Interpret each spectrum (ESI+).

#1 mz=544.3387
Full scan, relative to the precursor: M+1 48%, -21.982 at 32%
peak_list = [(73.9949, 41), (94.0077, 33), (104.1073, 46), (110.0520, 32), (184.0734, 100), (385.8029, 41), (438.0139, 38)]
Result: Lipid: LPC 20:4 (C28H50NO7P, [M+H]+). Retention 1.6 min.
Peak formulas, by exact mass: 184.0734: C5H15NO4P+ | 104.1073: C5H14NO+

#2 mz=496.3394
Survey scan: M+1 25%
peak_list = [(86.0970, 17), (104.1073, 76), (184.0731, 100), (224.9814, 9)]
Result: Composition C24H51NO7P+; not identified further. Likely class: Glycerophospholipids. Confidence 1.00. Retention 1.8 min.
Peak formulas, by exact mass: 184.0731: C5H15NO4P+ | 104.1073: C5H14NO+ | 86.0970: C5H12N+

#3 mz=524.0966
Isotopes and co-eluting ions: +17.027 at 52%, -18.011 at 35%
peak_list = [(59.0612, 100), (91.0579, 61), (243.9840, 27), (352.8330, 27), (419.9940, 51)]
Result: Level 4: C23H16F2N7O4S+. Retention 1.9 min.
Peak formulas, by exact mass: 59.0612: C2H7N2+

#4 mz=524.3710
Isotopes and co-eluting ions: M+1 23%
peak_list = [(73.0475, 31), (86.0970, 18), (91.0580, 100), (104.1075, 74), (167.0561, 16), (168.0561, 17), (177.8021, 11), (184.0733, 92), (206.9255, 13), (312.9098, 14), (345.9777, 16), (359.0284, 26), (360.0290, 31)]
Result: Lipid: LPC 18:0 (C26H54NO7P, [M+H]+). Retention 2.1 min.
Peak formulas, by exact mass: 184.0733: C5H15NO4P+ | 104.1075: C5H14NO+ | 86.0970: C5H12N+

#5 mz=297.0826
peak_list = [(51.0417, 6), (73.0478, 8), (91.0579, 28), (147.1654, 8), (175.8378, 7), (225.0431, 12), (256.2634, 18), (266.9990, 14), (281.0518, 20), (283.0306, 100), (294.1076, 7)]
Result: Unknown. Retention 2.9 min.

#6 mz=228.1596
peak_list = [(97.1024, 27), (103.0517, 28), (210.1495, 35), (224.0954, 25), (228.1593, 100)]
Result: Composition C12H22NO3+; not identified further. Confidence 0.90. Retention 4.9 min.
Peak formulas, by exact mass: 228.1593: C12H22NO3+ (precursor) | 210.1495: C12H20NO2+ (H2O lost) | 97.1024: C7H13+ (C5H9NO3 lost)

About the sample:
Sample origin: Homo sapiens
Mass spectrometer: Thermo Scientific Q Exactive Orbitrap
Sample metadata: time: 12 months after transplantation; material: cerebrospinal fluid; treatment: intracerebroventricular transplantation of allogeneic neural stem cells; method: lipidomics positive mode; clinical group: secondary progressive multiple sclerosis; time group: FU12
Dataset: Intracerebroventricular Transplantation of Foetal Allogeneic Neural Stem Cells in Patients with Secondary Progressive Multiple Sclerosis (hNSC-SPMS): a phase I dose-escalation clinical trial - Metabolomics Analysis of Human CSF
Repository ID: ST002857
